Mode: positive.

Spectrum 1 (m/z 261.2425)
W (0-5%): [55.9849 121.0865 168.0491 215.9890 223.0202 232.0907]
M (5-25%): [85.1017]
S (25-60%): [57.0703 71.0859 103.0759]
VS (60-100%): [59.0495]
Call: Likely formula C15H32O3 ([M+H]+, ion C15H33O3+). Likely class: Organooxygen compounds. Retention time: 7 s. Energy setting: 35.
Candidates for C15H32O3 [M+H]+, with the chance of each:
  1-[2-(2-methoxyethoxy)ethoxy]decane, CCCCCCCCCCOCCOCCOC, p=0.45
  none of these, p=0.55
Annotated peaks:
  57.0703 = C4H9+
  59.0495 = C3H7O+
  71.0859 = C5H11+
  85.1017 = C6H13+
  103.0759 = C5H11O2+
  121.0865 = C5H13O3+

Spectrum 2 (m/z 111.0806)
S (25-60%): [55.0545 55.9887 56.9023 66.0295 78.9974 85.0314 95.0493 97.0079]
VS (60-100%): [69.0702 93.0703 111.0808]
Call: Composition C7H11O+; not identified further. Retention time: 8 s. Energy setting: 35.
Annotated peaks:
  55.0545 = C4H7+ (C3H4O lost)
  69.0702 = C5H9+ (C2H2O lost)
  93.0703 = C7H9+ (H2O lost)
  95.0493 = C6H7O+ (CH4 lost)
  111.0808 = C7H11O+ (precursor)

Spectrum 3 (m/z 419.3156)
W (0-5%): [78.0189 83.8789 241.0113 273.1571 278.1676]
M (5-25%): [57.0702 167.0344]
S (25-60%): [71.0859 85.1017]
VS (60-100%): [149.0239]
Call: Formula C26H42O4 ([M+H]+), rings plus double bonds: 6. No structure assigned. Retention time: 21 s. Energy setting: 35.
Annotated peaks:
  57.0702 = C4H9+
  71.0859 = C5H11+
  85.1017 = C6H13+
  149.0239 = C8H5O3+
  167.0344 = C8H7O4+

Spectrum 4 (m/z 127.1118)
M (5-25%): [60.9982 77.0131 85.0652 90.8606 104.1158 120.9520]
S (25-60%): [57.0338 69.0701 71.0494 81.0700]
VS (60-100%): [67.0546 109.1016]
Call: Likely formula C8H14O ([M+H]+, ion C8H15O+). Retention time: 22 s. Energy setting: 35.
Annotated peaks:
  57.0338 = C3H5O+ (C5H10 lost)
  67.0546 = C5H7+ (C3H8O lost)
  69.0701 = C5H9+ (C3H6O lost)
  71.0494 = C4H7O+ (C4H8 lost)
  81.0700 = C6H9+ (C2H6O lost)
  85.0652 = C5H9O+ (C3H6 lost)
  109.1016 = C8H13+ (H2O lost)

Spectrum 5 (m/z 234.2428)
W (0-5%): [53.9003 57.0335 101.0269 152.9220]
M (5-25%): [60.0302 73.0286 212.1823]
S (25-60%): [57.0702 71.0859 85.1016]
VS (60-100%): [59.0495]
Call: Likely formula C13H28O2 ([M+NH4]+, ion C13H32NO2+). Likely class: Organooxygen compounds. Retention time: 27 s. Energy setting: 35.
Annotated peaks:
  57.0335 = C3H5O+
  57.0702 = C4H9+
  59.0495 = C3H7O+
  71.0859 = C5H11+
  85.1016 = C6H13+

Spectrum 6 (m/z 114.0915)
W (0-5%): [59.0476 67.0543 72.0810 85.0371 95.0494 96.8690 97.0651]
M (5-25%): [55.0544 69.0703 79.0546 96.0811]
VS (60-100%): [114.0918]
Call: Composition C6H12NO+; not identified further. Retention time: 28 s. Energy setting: 35.
Annotated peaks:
  55.0544 = C4H7+ (C2H5NO lost)
  67.0543 = C5H7+ (CH5NO lost)
  69.0703 = C5H9+ (CH3NO lost)
  72.0810 = C4H10N+ (C2H2O lost)
  79.0546 = C6H7+ (H2O + NH3 lost)
  96.0811 = C6H10N+ (H2O lost)
  97.0651 = C6H9O+ (NH3 lost)
  114.0918 = C6H12NO+ (precursor)

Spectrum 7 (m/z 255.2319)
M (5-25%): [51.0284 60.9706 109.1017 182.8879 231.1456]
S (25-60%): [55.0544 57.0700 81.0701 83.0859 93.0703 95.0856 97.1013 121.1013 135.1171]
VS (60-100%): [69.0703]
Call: Composition C16H31O2+; not identified further. Retention time: 34 s. Energy setting: 35.
Annotated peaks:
  55.0544 = C4H7+
  57.0700 = C4H9+
  69.0703 = C5H9+
  81.0701 = C6H9+
  83.0859 = C6H11+
  93.0703 = C7H9+
  95.0856 = C7H11+
  97.1013 = C7H13+
  109.1017 = C8H13+
  121.1013 = C9H13+
  135.1171 = C10H15+

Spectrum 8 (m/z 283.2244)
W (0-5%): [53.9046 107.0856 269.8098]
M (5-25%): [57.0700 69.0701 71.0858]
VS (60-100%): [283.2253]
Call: Likely formula C15H32O3 ([M+Na]+, ion C15H32NaO3+). Likely class: Organooxygen compounds. Another ion of the same compound would help confirm this. Retention time: 37 s. Energy setting: 35.
Annotated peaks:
  57.0700 = C4H9+
  69.0701 = C5H9+
  71.0858 = C5H11+
  107.0856 = C8H11+
  283.2253 = C15H32NaO3+ (precursor)

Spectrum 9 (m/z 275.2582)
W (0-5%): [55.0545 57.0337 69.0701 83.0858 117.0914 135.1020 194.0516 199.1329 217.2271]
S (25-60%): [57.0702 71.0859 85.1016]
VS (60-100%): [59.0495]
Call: Likely formula C16H34O3 ([M+H]+, ion C16H35O3+). Retention time: 40 s. Energy setting: 35.
Candidates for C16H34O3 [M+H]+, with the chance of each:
  1-(1-decoxypropan-2-yloxy)propan-2-ol, CCCCCCCCCCOCC(C)OCC(C)O, p=0.11
  CC(C)CCCC(C)CCOCC(C)OCC(C)O (in silico), p=0.08
  none of these, p=0.81
Annotated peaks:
  57.0702 = C4H9+
  59.0495 = C3H7O+
  71.0859 = C5H11+
  85.1016 = C6H13+

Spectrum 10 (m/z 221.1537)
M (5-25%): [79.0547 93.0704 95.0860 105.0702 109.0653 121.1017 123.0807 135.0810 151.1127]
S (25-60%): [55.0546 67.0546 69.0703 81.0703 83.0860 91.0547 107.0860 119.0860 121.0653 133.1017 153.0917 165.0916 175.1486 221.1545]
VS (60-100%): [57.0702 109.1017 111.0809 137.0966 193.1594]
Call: Composition C14H21O2+; not identified further. Retention time: 40 s. Energy setting: 35.
Annotated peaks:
  55.0546 = C4H7+
  57.0702 = C4H9+
  67.0546 = C5H7+
  69.0703 = C5H9+
  79.0547 = C6H7+
  81.0703 = C6H9+
  83.0860 = C6H11+
  91.0547 = C7H7+
  93.0704 = C7H9+
  95.0860 = C7H11+
  105.0702 = C8H9+
  107.0860 = C8H11+
  109.0653 = C7H9O+
  109.1017 = C8H13+
  111.0809 = C7H11O+
  119.0860 = C9H11+
  121.0653 = C8H9O+
  121.1017 = C9H13+
  123.0807 = C8H11O+ (C6H10O lost)
  133.1017 = C10H13+ (C4H8O2 lost)
  135.0810 = C9H11O+ (C5H10O lost)
  137.0966 = C9H13O+ (C5H8O lost)
  151.1127 = C10H15O+ (C4H6O lost)
  153.0917 = C9H13O2+ (C5H8 lost)
  165.0916 = C10H13O2+ (C4H8 lost)
  175.1486 = C13H19+ (CH2O2 lost)
  193.1594 = C13H21O+ (CO lost)
  221.1545 = C14H21O2+ (precursor)

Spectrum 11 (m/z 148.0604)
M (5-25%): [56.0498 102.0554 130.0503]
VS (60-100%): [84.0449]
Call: glutamic acid, NC(CCC(=O)O)C(=O)O; C5H9NO4, [M+H]+. No standard was run. Likely class: Carboxylic acids and derivatives. Retention time: 45 s. Energy setting: 35.
Candidates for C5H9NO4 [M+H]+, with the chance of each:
  glutamic acid, NC(CCC(=O)O)C(=O)O, p=0.93
  none of these, p=0.07
Annotated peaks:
  56.0498 = C3H6N+ (C2H4O4 lost)
  84.0449 = C4H6NO+ (CH2O2 + H2O lost)
  102.0554 = C4H8NO2+ (CH2O2 lost)
  130.0503 = C5H8NO3+ (H2O lost)

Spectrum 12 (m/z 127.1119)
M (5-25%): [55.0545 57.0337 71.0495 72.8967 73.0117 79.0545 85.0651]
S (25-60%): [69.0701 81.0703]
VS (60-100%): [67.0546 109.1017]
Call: Likely formula C8H14O ([M+H]+, ion C8H15O+). Retention time: 47 s. Energy setting: 35.
Annotated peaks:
  55.0545 = C4H7+ (C4H8O lost)
  57.0337 = C3H5O+ (C5H10 lost)
  67.0546 = C5H7+ (C3H8O lost)
  69.0701 = C5H9+ (C3H6O lost)
  71.0495 = C4H7O+ (C4H8 lost)
  79.0545 = C6H7+ (C2H8O lost)
  81.0703 = C6H9+ (C2H6O lost)
  85.0651 = C5H9O+ (C3H6 lost)
  109.1017 = C8H13+ (H2O lost)

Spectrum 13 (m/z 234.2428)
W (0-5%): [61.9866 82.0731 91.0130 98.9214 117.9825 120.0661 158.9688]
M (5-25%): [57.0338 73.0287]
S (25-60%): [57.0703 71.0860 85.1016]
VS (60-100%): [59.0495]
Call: Likely formula C13H28O2 ([M+NH4]+, ion C13H32NO2+). Likely class: Organooxygen compounds. Retention time: 48 s. Energy setting: 35.
Annotated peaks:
  57.0338 = C3H5O+
  57.0703 = C4H9+
  59.0495 = C3H7O+
  71.0860 = C5H11+
  85.1016 = C6H13+

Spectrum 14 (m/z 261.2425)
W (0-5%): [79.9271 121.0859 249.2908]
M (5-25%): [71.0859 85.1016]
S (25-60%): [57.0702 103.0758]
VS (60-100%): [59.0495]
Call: Likely formula C15H32O3 ([M+H]+, ion C15H33O3+). Likely class: Organooxygen compounds. Retention time: 49 s. Energy setting: 35.
Candidates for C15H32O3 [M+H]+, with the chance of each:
  1-[2-(2-methoxyethoxy)ethoxy]decane, CCCCCCCCCCOCCOCCOC, p=0.45
  none of these, p=0.55
Annotated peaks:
  57.0702 = C4H9+
  59.0495 = C3H7O+
  71.0859 = C5H11+
  85.1016 = C6H13+
  103.0758 = C5H11O2+

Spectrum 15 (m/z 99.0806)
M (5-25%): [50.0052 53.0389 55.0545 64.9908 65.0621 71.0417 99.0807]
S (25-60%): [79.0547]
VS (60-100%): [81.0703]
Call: Likely formula C6H10O ([M+H]+, ion C6H11O+). Retention time: 50 s. Energy setting: 35.
Candidates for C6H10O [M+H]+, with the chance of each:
  Cyclohexanone, O=C1CCCCC1, p=0.21
  3-methylcyclopentanone, CC1CCC(=O)C1, p=0.08
  4-hexen-3-one, CC=CC(=O)CC, p=0.07
  none of these, p=0.64
Annotated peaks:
  53.0389 = C4H5+ (C2H6O lost)
  55.0545 = C4H7+ (C2H4O lost)
  81.0703 = C6H9+ (H2O lost)
  99.0807 = C6H11O+ (precursor)

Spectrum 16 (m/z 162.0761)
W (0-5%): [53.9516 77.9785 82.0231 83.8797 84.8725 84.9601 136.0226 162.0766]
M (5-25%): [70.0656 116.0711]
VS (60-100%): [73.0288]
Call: Composition C6H12NO4+; not identified further. Retention time: 51 s. Energy setting: 35.
Annotated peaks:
  70.0656 = C4H8N+ (C2H4O4 lost)
  73.0288 = C3H5O2+ (C3H7NO2 lost)
  116.0711 = C5H10NO2+ (CH2O2 lost)
  162.0766 = C6H12NO4+ (precursor)

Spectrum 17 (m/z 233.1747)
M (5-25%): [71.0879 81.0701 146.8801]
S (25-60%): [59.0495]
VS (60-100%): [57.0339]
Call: Composition C12H25O4+; not identified further. Retention time: 52 s. Energy setting: 35.
Candidates, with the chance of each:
  C=CCOCC(C)OCC(C)OCC(C)O as [M+H]+, p=0.05
  Tetrapropylene glycol, CC(O)COC(C)COC(C)COC(C)CO as [M+H-H2O]+, p=0.05
  none of these, p=0.90
Annotated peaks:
  57.0339 = C3H5O+
  59.0495 = C3H7O+
  81.0701 = C6H9+

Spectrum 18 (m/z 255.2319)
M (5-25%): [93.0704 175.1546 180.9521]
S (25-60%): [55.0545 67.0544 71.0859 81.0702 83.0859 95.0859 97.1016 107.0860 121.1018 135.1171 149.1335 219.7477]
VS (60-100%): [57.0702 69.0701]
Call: Composition C16H31O2+; not identified further. Retention time: 55 s. Energy setting: 35.
Annotated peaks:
  55.0545 = C4H7+
  57.0702 = C4H9+
  67.0544 = C5H7+
  69.0701 = C5H9+
  71.0859 = C5H11+
  81.0702 = C6H9+
  83.0859 = C6H11+
  93.0704 = C7H9+
  95.0859 = C7H11+
  97.1016 = C7H13+
  107.0860 = C8H11+
  121.1018 = C9H13+
  135.1171 = C10H15+

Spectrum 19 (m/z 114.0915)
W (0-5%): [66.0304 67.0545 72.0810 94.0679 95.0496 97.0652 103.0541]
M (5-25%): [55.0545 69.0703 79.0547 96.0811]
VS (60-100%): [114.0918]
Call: Composition C6H12NO+; not identified further. Retention time: 60 s. Energy setting: 35.
Annotated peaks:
  55.0545 = C4H7+ (C2H5NO lost)
  67.0545 = C5H7+ (CH5NO lost)
  69.0703 = C5H9+ (CH3NO lost)
  72.0810 = C4H10N+ (C2H2O lost)
  79.0547 = C6H7+ (H2O + NH3 lost)
  96.0811 = C6H10N+ (H2O lost)
  97.0652 = C6H9O+ (NH3 lost)
  114.0918 = C6H12NO+ (precursor)

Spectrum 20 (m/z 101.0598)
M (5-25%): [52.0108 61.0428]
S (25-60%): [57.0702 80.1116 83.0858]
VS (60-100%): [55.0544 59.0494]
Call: Likely formula C5H8O2 ([M+H]+, ion C5H9O2+). Retention time: 61 s. Energy setting: 35.
Candidates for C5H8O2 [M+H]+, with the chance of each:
  Acetylacetone, CC(=O)CC(C)=O, p=0.44
  CCC(=O)C(C)=O, p=0.14
  Isopropenyl acetate, C=C(C)OC(C)=O, p=0.09
  none of these, p=0.33
Annotated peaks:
  55.0544 = C4H7+ (CH2O2 lost)
  57.0702 = C4H9+ (CO2 lost)
  59.0494 = C3H7O+ (C2H2O lost)

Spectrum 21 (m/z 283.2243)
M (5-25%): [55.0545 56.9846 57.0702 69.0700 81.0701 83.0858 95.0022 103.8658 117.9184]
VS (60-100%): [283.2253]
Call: Likely formula C15H32O3 ([M+Na]+, ion C15H32NaO3+). Likely class: Organooxygen compounds. Another ion of the same compound would help confirm this. Retention time: 69 s. Energy setting: 35.
Annotated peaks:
  55.0545 = C4H7+
  57.0702 = C4H9+
  69.0700 = C5H9+
  81.0701 = C6H9+
  83.0858 = C6H11+
  283.2253 = C15H32NaO3+ (precursor)

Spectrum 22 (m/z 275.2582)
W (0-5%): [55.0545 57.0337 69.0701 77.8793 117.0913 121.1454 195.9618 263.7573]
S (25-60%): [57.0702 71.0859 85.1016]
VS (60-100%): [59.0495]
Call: Likely formula C16H34O3 ([M+H]+, ion C16H35O3+). Retention time: 72 s. Energy setting: 35.
Candidates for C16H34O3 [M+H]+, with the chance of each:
  1-(1-decoxypropan-2-yloxy)propan-2-ol, CCCCCCCCCCOCC(C)OCC(C)O, p=0.11
  CC(C)CCCC(C)CCOCC(C)OCC(C)O (in silico), p=0.08
  none of these, p=0.81
Annotated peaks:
  57.0702 = C4H9+
  59.0495 = C3H7O+
  71.0859 = C5H11+
  85.1016 = C6H13+
  117.0913 = C6H13O2+

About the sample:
Organism: Vibrio cholerae
Mass spectrometer: Thermo Fusion Orbitrap
Method: rp pos
Material: bacterial cells
Strain: N16961 background
This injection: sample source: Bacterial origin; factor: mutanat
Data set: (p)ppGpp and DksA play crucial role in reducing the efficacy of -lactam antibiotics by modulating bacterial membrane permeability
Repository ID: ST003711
